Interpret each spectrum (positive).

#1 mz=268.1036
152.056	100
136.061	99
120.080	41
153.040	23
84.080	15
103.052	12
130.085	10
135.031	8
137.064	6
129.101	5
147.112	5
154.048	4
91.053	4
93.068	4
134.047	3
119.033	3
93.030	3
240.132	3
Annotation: C10H14N5O4+; most likely C10H13N5O4 as [M+H]+. No structure assigned. Class: Purine nucleosides. RT 0.8 min.
Annotated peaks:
- 84.080: C5H10N+ (loss of C5H4N4O4)
- 120.080: C8H10N+ (loss of C2H4N4O4)
- 130.085: C6H12NO2+ (loss of C4H2N4O2)
- 135.031: C5H3N4O+ (loss of C5H11NO3)
- 136.061: C5H6N5+ (loss of C5H8O4)
- 152.056: C5H6N5O+ (loss of C5H8O3)
- 153.040: C5H5N4O2+ (loss of C5H9NO2)
Possible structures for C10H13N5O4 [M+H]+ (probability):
- 20% 2'-Deoxyguanosine, N=c1nc(O)c2ncn(C3CC(O)C(CO)O3)c2[nH]1
- 4% O=c1[nH]c(NC2CC(O)C(CO)O2)nc2nc[nH]c12
- 76% other

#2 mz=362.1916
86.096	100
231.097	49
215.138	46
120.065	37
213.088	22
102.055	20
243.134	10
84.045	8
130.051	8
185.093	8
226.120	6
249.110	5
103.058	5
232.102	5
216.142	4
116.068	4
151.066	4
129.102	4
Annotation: C15H28N3O7+; most likely C15H27N3O7 as [M+H]+. No structure assigned. Class: Polypeptides. RT 1.0 min.
Annotated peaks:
- 84.045: C4H6NO+
- 86.096: C5H12N+
- 102.055: C4H8NO2+
- 120.065: C4H10NO3+
- 213.088: C12H11N3O+•
- 215.138: C10H19N2O3+ (loss of C5H9NO4)
- 231.097: C9H15N2O5+ (loss of C6H13NO2)

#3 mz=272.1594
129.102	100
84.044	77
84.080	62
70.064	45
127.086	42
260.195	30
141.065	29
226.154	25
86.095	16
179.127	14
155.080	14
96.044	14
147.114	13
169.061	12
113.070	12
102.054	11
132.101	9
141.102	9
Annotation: Best ion formula, uncertain: C12H22N3O4+. RT 2.3 min.
Annotated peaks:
- 70.064: C4H8N+
- 84.044: C4H6NO+ (loss of C8H16N2O3)
- 84.080: C5H10N+ (loss of C7H12N2O4)
- 86.095: C5H12N+ (loss of C7H10N2O4)
- 96.044: C5H6NO+ (loss of C7H16N2O3)
- 102.054: C4H8NO2+ (loss of C8H14N2O2)
- 113.070: C5H9N2O+ (loss of C7H13NO3)
- 127.086: C6H11N2O+ (loss of C6H11NO3)
- 129.102: C6H13N2O+ (loss of C6H9NO3)
- 132.101: C6H14NO2+ (loss of C6H8N2O2)
- 141.065: C6H9N2O2+ (loss of C6H13NO2)
- 141.102: C7H13N2O+ (loss of C5H9NO3)
- 155.080: C7H11N2O2+ (loss of C5H11NO2)
- 169.061: C7H9N2O3+ (loss of C5H13NO)
- 179.127: C8H19O4+ (loss of C4H3N3)
- 226.154: C11H20N3O2+ (loss of CH2O2)

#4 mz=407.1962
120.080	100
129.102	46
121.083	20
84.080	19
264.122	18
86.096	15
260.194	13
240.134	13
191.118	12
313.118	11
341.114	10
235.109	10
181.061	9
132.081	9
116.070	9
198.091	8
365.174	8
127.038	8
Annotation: C21H28FN2O5+ fits the precursor and fragments; [M+H]+ of C21H27FN2O5. Structure not assigned. RT 2.6 min.
Annotated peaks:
- 84.080: C5H10N+
- 86.096: C5H12N+
- 116.070: C5H10NO2+
- 120.080: C8H10N+
- 127.038: C6H7O3+
- 129.102: C6H13N2O+
- 181.061: C5H10FN2O4+
- 235.109: C9H16FN2O4+ (loss of C12H12O)
- 240.134: C13H20O4+•
- 260.194: C18H25F+•
- 313.118: C14H18FN2O5+ (loss of C7H10)
- 365.174: C20H26FO5+ (loss of CH2N2)

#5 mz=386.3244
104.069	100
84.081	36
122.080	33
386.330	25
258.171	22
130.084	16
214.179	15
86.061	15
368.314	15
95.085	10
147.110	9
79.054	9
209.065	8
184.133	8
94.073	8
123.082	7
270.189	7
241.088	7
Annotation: Composition C22H44NO4+; not identified further. RT 6.4 min.
Annotated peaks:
- 79.054: C6H7+
- 84.081: C5H10N+
- 95.085: C7H11+
- 104.069: C4H10NO2+
- 122.080: C4H12NO3+
- 184.133: C10H18NO2+
- 214.179: C12H24NO2+ (loss of C10H20O2)
- 368.314: C22H42NO3+ (loss of H2O)

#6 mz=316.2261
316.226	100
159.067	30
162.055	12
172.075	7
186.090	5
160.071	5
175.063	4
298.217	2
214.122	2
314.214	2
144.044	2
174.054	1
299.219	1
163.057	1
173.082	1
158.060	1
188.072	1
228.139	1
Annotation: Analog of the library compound (CCCCCC=CCc1c(C)c(O)c2ccccc2[n+]1[O-]); mass difference +30.0470, +C2H6. 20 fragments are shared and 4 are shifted. Formula C20H29NO2, [M+H]+. Treat the relationship as a lead only. RT 7.2 min.
Annotated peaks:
- 144.044: C9H6NO+ (loss of C11H24O)
- 158.060: C10H8NO+ (loss of C10H22O)
- 159.067: C10H9NO+•
- 162.055: C9H8NO2+ (loss of C11H22)
- 172.075: C11H10NO+ (loss of C9H20O)
- 174.054: C10H8NO2+ (loss of C10H22)
- 175.063: C10H9NO2+•
- 186.090: C12H12NO+ (loss of C8H18O)
- 214.122: C14H16NO+ (loss of C6H14O)
- 316.226: precursor

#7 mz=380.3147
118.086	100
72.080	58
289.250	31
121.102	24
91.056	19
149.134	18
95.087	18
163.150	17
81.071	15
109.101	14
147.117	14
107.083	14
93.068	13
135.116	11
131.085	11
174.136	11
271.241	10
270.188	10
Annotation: Composition C23H42NO3+; not identified further. RT 8.3 min.
Annotated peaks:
- 72.080: C4H10N+
- 109.101: C8H13+
- 118.086: C5H12NO2+
- 131.085: C10H11+
- 135.116: C10H15+
- 147.117: C11H15+
- 271.241: C20H31+ (loss of C3H11NO3)

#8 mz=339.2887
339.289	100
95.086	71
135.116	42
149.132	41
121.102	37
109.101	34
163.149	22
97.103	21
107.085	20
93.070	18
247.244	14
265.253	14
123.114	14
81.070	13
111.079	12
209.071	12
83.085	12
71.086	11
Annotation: Composition C21H39O3+; not identified further. RT 8.5 min.
Annotated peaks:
- 71.086: C5H11+
- 81.070: C6H9+
- 83.085: C6H11+
- 93.070: C7H9+
- 95.086: C7H11+
- 107.085: C8H11+
- 109.101: C8H13+
- 111.079: C7H11O+
- 135.116: C10H15+
- 149.132: C11H17+ (loss of C10H22O3)
- 265.253: C18H33O+ (loss of C3H6O2)
- 339.289: precursor

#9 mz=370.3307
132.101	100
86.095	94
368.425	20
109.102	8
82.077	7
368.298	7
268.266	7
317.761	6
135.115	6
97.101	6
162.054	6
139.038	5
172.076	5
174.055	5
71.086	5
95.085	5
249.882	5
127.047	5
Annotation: Formula C22H43NO3, ion [M+H]+. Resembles Leu-C16:0 (CCCCCCCCCCCCCCCC(=O)NC(CC(C)C)C(=O)O) but not peak for peak; possibly an isomer. Branching and double-bond position are not determined by this spectrum. RT 8.9 min.
Annotated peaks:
- 86.095: C5H12N+
- 95.085: C7H11+
- 97.101: C7H13+
- 132.101: C6H14NO2+

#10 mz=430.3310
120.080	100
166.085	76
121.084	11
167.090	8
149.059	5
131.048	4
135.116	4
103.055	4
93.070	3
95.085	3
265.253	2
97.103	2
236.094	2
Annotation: C27H44NO3+; most likely C27H43NO3 as [M+H]+. No structure assigned. Class: Carboxylic acids and derivatives. RT 9.0 min.
Annotated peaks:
- 120.080: C8H10N+
- 149.059: C9H9O2+
- 166.085: C9H12NO2+

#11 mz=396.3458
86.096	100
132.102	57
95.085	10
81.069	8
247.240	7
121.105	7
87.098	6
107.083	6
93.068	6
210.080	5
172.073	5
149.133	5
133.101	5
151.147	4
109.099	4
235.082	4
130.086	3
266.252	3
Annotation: Lipid FA 18:1 amide of leucine (C24H45NO3, [M+H]+); chains and positions are not fixed. RT 9.1 min.
Annotated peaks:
- 81.069: C6H9+
- 86.096: C5H12N+
- 95.085: C7H11+
- 132.102: C6H14NO2+
- 133.101: C10H13+
- 149.133: C11H17+
- 151.147: C11H19+

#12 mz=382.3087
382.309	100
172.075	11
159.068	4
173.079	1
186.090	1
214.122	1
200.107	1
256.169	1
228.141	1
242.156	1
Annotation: C26H40NO+; most likely C26H39NO as [M+H]+. No structure assigned. Class: Quinolines and derivatives. RT 9.2 min.
Annotated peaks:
- 172.075: C11H10NO+
- 186.090: C12H12NO+ (loss of C14H28)
- 200.107: C13H14NO+ (loss of C13H26)
- 214.122: C14H16NO+ (loss of C12H24)
- 256.169: C17H22NO+ (loss of C9H18)
- 382.309: precursor
Possible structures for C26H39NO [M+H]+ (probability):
- 13% CCCCCCC=CCCCCCCCCCc1cc(=O)c2ccccc2[nH]1 (in silico)
- 87% other

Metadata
Organism or sample type: Pseudomonas aeruginosa
Instrument: impact
Preparation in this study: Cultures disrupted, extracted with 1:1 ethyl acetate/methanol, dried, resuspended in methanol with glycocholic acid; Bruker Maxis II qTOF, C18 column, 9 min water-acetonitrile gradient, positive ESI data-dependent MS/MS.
Run details: porcine gastric mucin % w/v: 1; medium: ASMDM artificial sputum medium; strain: PAO1; time: 72 h; setting: static 24-well plate, 37 C
Study: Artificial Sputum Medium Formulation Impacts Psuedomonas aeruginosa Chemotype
